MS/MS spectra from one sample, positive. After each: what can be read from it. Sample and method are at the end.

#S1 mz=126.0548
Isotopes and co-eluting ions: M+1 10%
53.0383 | 78 (C4H5+)
55.0541 | 33 (C4H7+)
56.0492 | 72 (C3H6N+)
56.9646 | 38
71.0124 | 74 (C3H3O2+)
80.0492 | 56 (C5H6N+)
81.0332 | 57 (C5H5O+)
84.9593 | 35
108.0440 | 39 (C6H6NO+)
126.0545 | 1000 (C6H8NO2+ (precursor))
Ion C6H8NO2+, likely [M+H]+ of C6H7NO2; structure open. Observed at 6.6 min. Collision energy 35.
Possible structures for C6H7NO2 [M+H]+ (probability): 6% 2-methyl-4H-1,4-oxazepin-5-one, CC1=CNC(=O)C=CO1; 4% Cc1occc(=O)c1N (in silico); 3% Cc1c(N)occc1=O (in silico); 87% other

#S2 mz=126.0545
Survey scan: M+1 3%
53.0383 | 87 (C4H5+)
54.0336 | 43 (C3H4N+)
55.0539 | 28 (C4H7+)
56.0492 | 63 (C3H6N+)
56.9645 | 29
71.0124 | 61 (C3H3O2+)
80.0492 | 38 (C5H6N+)
81.0331 | 58 (C5H5O+)
109.0281 | 28 (C6H5O2+)
126.0546 | 1000 (C6H8NO2+ (precursor))
Ion C6H8NO2+, likely [M+H]+ of C6H7NO2; structure open. Observed at 6.7 min. Collision energy 35.
Possible structures for C6H7NO2 [M+H]+ (probability): 6% 2-methyl-4H-1,4-oxazepin-5-one, CC1=CNC(=O)C=CO1; 4% Cc1occc(=O)c1N (in silico); 3% Cc1c(N)occc1=O (in silico); 87% other

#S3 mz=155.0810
67.9911 | 235
73.0758 | 320 (C3H9N2+)
95.0600 | 1000 (C5H7N2+)
109.0756 | 261 (C6H9N2+)
132.1443 | 214
137.0704 | 653 (C7H9N2O+)
138.8345 | 218
149.1390 | 246
Ion C7H11N2O2+, likely [M+H]+ of C7H10N2O2; structure open. Observed at 6.7 min. Collision energy 35.

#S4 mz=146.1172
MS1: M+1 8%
58.0649 | 25
60.0805 | 487 (C3H10N+)
87.0437 | 1000 (C4H7O2+)
146.1171 | 625 (C7H16NO2+ (precursor))
Composition C7H16NO2+; not identified further. Observed at 6.7 min. Collision energy 35.

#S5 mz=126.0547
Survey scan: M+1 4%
53.0384 | 89 (C4H5+)
54.0336 | 37 (C3H4N+)
56.0492 | 53 (C3H6N+)
56.9645 | 41
71.0125 | 62 (C3H3O2+)
80.0491 | 35 (C5H6N+)
81.0332 | 50 (C5H5O+)
84.9593 | 36
108.0439 | 31 (C6H6NO+)
126.0546 | 1000 (C6H8NO2+ (precursor))
Ion C6H8NO2+, likely [M+H]+ of C6H7NO2; structure open. Observed at 6.7 min. Collision energy 35.
Possible structures for C6H7NO2 [M+H]+ (probability): 6% 2-methyl-4H-1,4-oxazepin-5-one, CC1=CNC(=O)C=CO1; 4% Cc1occc(=O)c1N (in silico); 3% Cc1c(N)occc1=O (in silico); 87% other

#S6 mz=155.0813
83.8990 | 283
95.0600 | 737 (C5H7N2+)
109.0758 | 393 (C6H9N2+)
137.0704 | 1000 (C7H9N2O+)
155.0807 | 348 (C7H11N2O2+ (precursor))
Ion C7H11N2O2+, likely [M+H]+ of C7H10N2O2; structure open. Observed at 6.7 min. Collision energy 35.
Possible structures for C7H10N2O2 [M+H]+ (probability): 28% 3-(1H-imidazol-4-yl)-2-methylpropanoic acid, CC(Cc1c[nH]cn1)C(=O)O; 4% 3-(1-methylimidazol-2-yl)propanoic acid, Cn1ccnc1CCC(=O)O; 68% other

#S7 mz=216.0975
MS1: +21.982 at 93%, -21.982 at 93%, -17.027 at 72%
68.0492 | 173 (C4H6N+)
71.9449 | 62
86.0597 | 265 (C4H8NO+)
93.0759 | 71
114.0546 | 1000 (C5H8NO2+)
116.8453 | 63
142.0495 | 329 (C6H8NO3+)
161.0196 | 63
171.0762 | 75 (C7H11N2O3+)
199.0704 | 93 (C8H11N2O4+)
Ion C8H14N3O4+, likely [M+H]+ of C8H13N3O4; structure open. Observed at 6.7 min. Collision energy 35.
Possible structures for C8H13N3O4 [M+H]+ (probability): 12% NC(=O)CNC(=O)C1CC(O)CN1C=O (in silico); 4% NC(=O)CNC(=O)CN1CC(O)CC1=O; 84% other

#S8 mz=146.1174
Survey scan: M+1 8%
58.0649 | 26
60.0805 | 511 (C3H10N+)
62.9287 | 34
86.0597 | 48 (C4H8NO+)
86.0961 | 25
87.0437 | 1000 (C4H7O2+)
146.1171 | 621 (C7H16NO2+ (precursor))
Composition C7H16NO2+; not identified further. Observed at 6.7 min. Collision energy 35.

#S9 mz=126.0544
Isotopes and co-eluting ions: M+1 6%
53.0383 | 91 (C4H5+)
54.0336 | 42 (C3H4N+)
55.0540 | 33 (C4H7+)
56.0492 | 77 (C3H6N+)
70.0647 | 30 (C4H8N+)
71.0125 | 65 (C3H3O2+)
80.0492 | 42 (C5H6N+)
81.0332 | 48 (C5H5O+)
84.9594 | 26
126.0545 | 1000 (C6H8NO2+ (precursor))
Ion C6H8NO2+, likely [M+H]+ of C6H7NO2; structure open. Observed at 6.8 min. Collision energy 35.
Possible structures for C6H7NO2 [M+H]+ (probability): 6% 2-methyl-4H-1,4-oxazepin-5-one, CC1=CNC(=O)C=CO1; 4% Cc1occc(=O)c1N (in silico); 3% Cc1c(N)occc1=O (in silico); 87% other

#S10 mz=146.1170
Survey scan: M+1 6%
60.0805 | 470 (C3H10N+)
62.9288 | 91
86.0597 | 203 (C4H8NO+)
87.0437 | 1000 (C4H7O2+)
87.0630 | 241
118.9670 | 41
121.9654 | 34
135.1000 | 37
146.1171 | 720 (C7H16NO2+ (precursor))
Composition C7H16NO2+; not identified further. Observed at 6.8 min. Collision energy 35.

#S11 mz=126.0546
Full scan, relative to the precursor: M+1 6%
53.0383 | 65 (C4H5+)
54.0336 | 35 (C3H4N+)
56.0492 | 56 (C3H6N+)
71.0125 | 63 (C3H3O2+)
80.0492 | 40 (C5H6N+)
81.0332 | 65 (C5H5O+)
84.9594 | 30
109.0280 | 27 (C6H5O2+)
109.0391 | 26
126.0546 | 1000 (C6H8NO2+ (precursor))
Ion C6H8NO2+, likely [M+H]+ of C6H7NO2; structure open. Observed at 6.8 min. Collision energy 35.
Possible structures for C6H7NO2 [M+H]+ (probability): 6% 2-methyl-4H-1,4-oxazepin-5-one, CC1=CNC(=O)C=CO1; 4% Cc1occc(=O)c1N (in silico); 3% Cc1c(N)occc1=O (in silico); 87% other

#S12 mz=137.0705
54.0336 | 30 (C3H4N+)
68.0494 | 17 (C4H6N+)
69.0444 | 24 (C3H5N2+)
81.0444 | 121 (C4H5N2+)
92.0491 | 36 (C6H6N+)
109.0392 | 92 (C5H5N2O+)
109.0756 | 59 (C6H9N2+)
110.0594 | 18 (C6H8NO+)
119.0599 | 53 (C7H7N2+)
137.0705 | 1000 (C7H9N2O+ (precursor))
Composition C7H9N2O+; not identified further. Observed at 6.8 min. Collision energy 35.

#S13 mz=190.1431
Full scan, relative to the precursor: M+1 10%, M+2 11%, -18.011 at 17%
56.0492 | 153 (C3H6N+)
67.0539 | 116 (C5H7+)
69.0696 | 227 (C5H9+)
88.0389 | 276 (C3H6NO2+)
95.0851 | 630 (C7H11+)
112.1116 | 724 (C7H14N+)
126.1273 | 123 (C8H16N+)
130.1221 | 1000 (C7H16NO+)
172.1326 | 340 (C9H18NO2+)
190.1429 | 119 (C9H20NO3+ (precursor))
Ion C9H20NO3+, likely [M+H]+ of C9H19NO3; structure open. Observed at 6.8 min. Collision energy 35.
Possible structures for C9H19NO3 [M+H]+ (probability): 19% CCCCCC(O)C(N)CC(=O)O (in silico); 3% CCCCC(O)CC(N)CC(=O)O (in silico); 78% other

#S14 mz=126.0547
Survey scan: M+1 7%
53.0383 | 85 (C4H5+)
55.0540 | 30 (C4H7+)
56.0492 | 59 (C3H6N+)
70.0648 | 37 (C4H8N+)
71.0124 | 75 (C3H3O2+)
80.0491 | 40 (C5H6N+)
81.0332 | 60 (C5H5O+)
84.9593 | 48
109.0281 | 34 (C6H5O2+)
126.0545 | 1000 (C6H8NO2+ (precursor))
Ion C6H8NO2+, likely [M+H]+ of C6H7NO2; structure open. Observed at 6.9 min. Collision energy 35.
Possible structures for C6H7NO2 [M+H]+ (probability): 6% 2-methyl-4H-1,4-oxazepin-5-one, CC1=CNC(=O)C=CO1; 4% Cc1occc(=O)c1N (in silico); 3% Cc1c(N)occc1=O (in silico); 87% other

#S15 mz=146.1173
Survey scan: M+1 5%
60.0805 | 542 (C3H10N+)
62.9287 | 173
86.0597 | 255 (C4H8NO+)
86.0962 | 94 (C5H12N+)
87.0437 | 1000 (C4H7O2+)
87.0630 | 361
100.1116 | 127 (C6H14N+)
120.1582 | 88
121.9657 | 110
146.1170 | 870 (C7H16NO2+ (precursor))
Composition C7H16NO2+; not identified further. Observed at 6.9 min. Collision energy 35.

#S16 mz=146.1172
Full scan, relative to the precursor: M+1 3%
60.0805 | 441 (C3H10N+)
62.9288 | 331
86.0597 | 311 (C4H8NO+)
87.0436 | 717 (C4H7O2+)
87.0565 | 179
87.0630 | 594
100.0597 | 117
100.1117 | 257 (C6H14N+)
122.9690 | 144
146.1170 | 1000 (C7H16NO2+ (precursor))
Composition C7H16NO2+; not identified further. Observed at 6.9 min. Collision energy 35.

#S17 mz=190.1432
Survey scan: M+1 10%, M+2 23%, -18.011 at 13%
67.0539 | 220 (C5H7+)
69.0695 | 151 (C5H9+)
70.0648 | 122 (C4H8N+)
88.0389 | 312 (C3H6NO2+)
95.0852 | 633 (C7H11+)
112.1117 | 963 (C7H14N+)
130.1221 | 1000 (C7H16NO+)
151.8871 | 125
172.1325 | 302 (C9H18NO2+)
190.1430 | 268 (C9H20NO3+ (precursor))
Ion C9H20NO3+, likely [M+H]+ of C9H19NO3; structure open. Class: Carboxylic acids and derivatives. Observed at 6.9 min. Collision energy 35.
Possible structures for C9H19NO3 [M+H]+ (probability): 19% CCCCCC(O)C(N)CC(=O)O (in silico); 3% CCCCC(O)CC(N)CC(=O)O (in silico); 78% other

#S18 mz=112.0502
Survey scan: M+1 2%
52.0179 | 29
67.0288 | 44 (C3H3N2+)
68.0128 | 37 (C3H2NO+)
69.0444 | 115 (C3H5N2+)
69.0913 | 9
93.8791 | 11
94.0397 | 66 (C4H4N3+)
95.0236 | 436 (C4H3N2O+)
112.0501 | 1000 (C4H6N3O+ (precursor))
[M+H]+, C4H5N3O, n1ccc(N)[nH]c1=O, Cytosine [level 2]. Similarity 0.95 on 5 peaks. Observed at 7.0 min. Collision energy 35.

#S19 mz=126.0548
53.0384 | 83 (C4H5+)
54.0336 | 50 (C3H4N+)
56.0493 | 76 (C3H6N+)
56.9646 | 37
71.0125 | 75 (C3H3O2+)
80.0492 | 50 (C5H6N+)
81.0331 | 67 (C5H5O+)
84.9594 | 47
108.0441 | 32 (C6H6NO+)
126.0546 | 1000 (C6H8NO2+ (precursor))
Ion C6H8NO2+, likely [M+H]+ of C6H7NO2; structure open. Observed at 7.0 min. Collision energy 35.
Possible structures for C6H7NO2 [M+H]+ (probability): 6% 2-methyl-4H-1,4-oxazepin-5-one, CC1=CNC(=O)C=CO1; 4% Cc1occc(=O)c1N (in silico); 3% Cc1c(N)occc1=O (in silico); 87% other

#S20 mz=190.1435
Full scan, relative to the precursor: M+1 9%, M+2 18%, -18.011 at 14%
56.0493 | 162 (C3H6N+)
67.0539 | 215 (C5H7+)
88.0389 | 544 (C3H6NO2+)
93.0697 | 154 (C7H9+)
95.0852 | 950 (C7H11+)
109.1008 | 163 (C8H13+)
112.1117 | 903 (C7H14N+)
130.1222 | 1000 (C7H16NO+)
137.0956 | 134 (C9H13O+)
172.1329 | 237 (C9H18NO2+)
Composition C9H20NO3+; not identified further. Observed at 7.0 min. Collision energy 35.

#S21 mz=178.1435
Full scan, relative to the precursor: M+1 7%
70.0648 | 91 (C4H8N+)
72.0805 | 198 (C4H10N+)
88.0212 | 40
88.0753 | 48 (C4H10NO+)
91.0538 | 50 (C7H7+)
102.0910 | 234 (C5H12NO+)
116.1066 | 251 (C6H14NO+)
119.0487 | 40
134.1171 | 266 (C6H16NO2+)
178.1433 | 1000 (C8H20NO3+ (precursor))
Composition C8H20NO3+; not identified further. Observed at 7.0 min. Collision energy 35.

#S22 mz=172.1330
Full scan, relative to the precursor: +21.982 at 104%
55.0540 | 305 (C4H7+)
67.0539 | 293 (C5H7+)
72.0442 | 320 (C3H6NO+)
94.0878 | 223
95.0850 | 591 (C7H11+)
112.1117 | 1000 (C7H14N+)
125.9939 | 204
166.8748 | 230
172.1329 | 302 (C9H18NO2+ (precursor))
Composition C9H18NO2+; not identified further. Observed at 7.0 min. Collision energy 35.

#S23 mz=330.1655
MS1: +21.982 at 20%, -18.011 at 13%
60.0441 | 479 (C2H6NO+)
84.0440 | 616 (C4H6NO+)
86.0961 | 842 (C5H12N+)
88.0389 | 123 (C3H6NO2+)
98.9838 | 136
106.0494 | 1000 (C3H8NO3+)
141.0656 | 116 (C6H9N2O2+)
197.1280 | 761 (C10H17N2O2+)
225.1226 | 155 (C11H17N2O3+)
312.1548 | 115 (C14H22N3O5+)
Composition C14H24N3O6+; not identified further. Observed at 7.0 min. Collision energy 35.
Possible structures (probability): 12% Glu-Leu-Ser, CC(C)CC(NC(=O)C(N)CCC(=O)O)C(=O)NC(CO)C(=O)O as [M+H-H2O]+; 7% CC(C)CC(NC(=O)C1CCC(=O)N1)C(=O)NC(CO)C(=O)O as [M+H]+ (in silico); 4% Glu-Ile-Ser, CCC(C)C(NC(=O)C(N)CCC(=O)O)C(=O)NC(CO)C(=O)O as [M+H-H2O]+; 77% other

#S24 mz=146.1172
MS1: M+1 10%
58.0649 | 143 (C3H8N+)
62.9288 | 94
69.8814 | 52
86.0596 | 178 (C4H8NO+)
86.0961 | 1000 (C5H12N+)
87.0437 | 136 (C4H7O2+)
87.0569 | 48
87.0630 | 322
90.0925 | 50
146.1169 | 219 (C7H16NO2+ (precursor))
Composition C7H16NO2+; not identified further. Class: Carboxylic acids and derivatives. Observed at 7.0 min. Collision energy 35.

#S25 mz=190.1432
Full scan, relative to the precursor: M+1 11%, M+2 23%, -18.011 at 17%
56.0492 | 192 (C3H6N+)
67.0540 | 221 (C5H7+)
69.0695 | 232 (C5H9+)
71.0488 | 154 (C4H7O+)
88.0390 | 659 (C3H6NO2+)
95.0852 | 636 (C7H11+)
112.1116 | 1000 (C7H14N+)
130.1222 | 615 (C7H16NO+)
137.0955 | 157 (C9H13O+)
172.1330 | 215 (C9H18NO2+)
Composition C9H20NO3+; not identified further. Observed at 7.1 min. Collision energy 35.

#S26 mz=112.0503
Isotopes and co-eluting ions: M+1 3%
52.0179 | 33 (C3H2N+)
61.9217 | 28
67.0289 | 50 (C3H3N2+)
68.0128 | 52 (C3H2NO+)
69.0444 | 116 (C3H5N2+)
70.0648 | 45
94.0396 | 63 (C4H4N3+)
95.0236 | 514 (C4H3N2O+)
112.0501 | 1000 (C4H6N3O+ (precursor))
[M+H]+ of Cytosine (C4H5N3O); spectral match. Nc1ccnc(=O)[nH]1. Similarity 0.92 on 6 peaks. Observed at 7.1 min. Collision energy 35.

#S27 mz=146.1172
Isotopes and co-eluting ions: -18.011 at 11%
54.0235 | 90
62.9288 | 170
76.9626 | 82
86.0597 | 277 (C4H8NO+)
86.0961 | 1000 (C5H12N+)
87.0438 | 222 (C4H7O2+)
87.0631 | 529
89.0036 | 96
104.9666 | 84
146.1169 | 229 (C7H16NO2+ (precursor))
Composition C7H16NO2+; not identified further. Class: Carboxylic acids and derivatives. Observed at 7.1 min. Collision energy 35.

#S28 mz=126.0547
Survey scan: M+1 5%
53.0383 | 99 (C4H5+)
54.0336 | 41 (C3H4N+)
56.0493 | 61 (C3H6N+)
56.9645 | 47
71.0125 | 76 (C3H3O2+)
80.0492 | 39 (C5H6N+)
81.0331 | 69 (C5H5O+)
84.9594 | 69
108.0440 | 38 (C6H6NO+)
126.0545 | 1000 (C6H8NO2+ (precursor))
Ion C6H8NO2+, likely [M+H]+ of C6H7NO2; structure open. Observed at 7.1 min. Collision energy 35.
Possible structures for C6H7NO2 [M+H]+ (probability): 5% 2-methyl-4H-1,4-oxazepin-5-one, CC1=CNC(=O)C=CO1; 4% 5-hydroxy-2-methyl-3H-pyridin-4-one, CC1=NC=C(O)C(=O)C1; 3% 5-hydroxy-6-methyl-3H-pyridin-4-one, CC1=C(O)C(=O)CC=N1; 88% other

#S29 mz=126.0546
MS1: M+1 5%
53.0383 | 63 (C4H5+)
54.0336 | 33 (C3H4N+)
56.0492 | 54 (C3H6N+)
56.9645 | 64
70.0648 | 31 (C4H8N+)
71.0125 | 73 (C3H3O2+)
80.0491 | 53 (C5H6N+)
81.0332 | 45 (C5H5O+)
84.9592 | 49
126.0545 | 1000 (C6H8NO2+ (precursor))
Ion C6H8NO2+, likely [M+H]+ of C6H7NO2; structure open. Observed at 7.1 min. Collision energy 35.
Possible structures for C6H7NO2 [M+H]+ (probability): 6% 2-methyl-4H-1,4-oxazepin-5-one, CC1=CNC(=O)C=CO1; 4% Cc1occc(=O)c1N (in silico); 3% Cc1c(N)occc1=O (in silico); 87% other

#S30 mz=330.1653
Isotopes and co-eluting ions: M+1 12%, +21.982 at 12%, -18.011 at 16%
60.0441 | 469 (C2H6NO+)
64.9708 | 101
84.0440 | 363 (C4H6NO+)
86.0960 | 881 (C5H12N+)
98.9839 | 143
106.0494 | 1000 (C3H8NO3+)
173.9709 | 113
197.1279 | 469 (C10H17N2O2+)
225.1223 | 130 (C11H17N2O3+)
262.9867 | 121
Composition C14H24N3O6+; not identified further. Observed at 7.1 min. Collision energy 35.

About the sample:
Species: Homo sapiens
MS platform: Obitrap ID-X Tribrid
Material: tibial bone
Time: 872 days post-mortem
Method: HILIC, positive ESI, metabolomics
Decomposition stage: Skeletonised
Clinical group: deceased body donor
Project: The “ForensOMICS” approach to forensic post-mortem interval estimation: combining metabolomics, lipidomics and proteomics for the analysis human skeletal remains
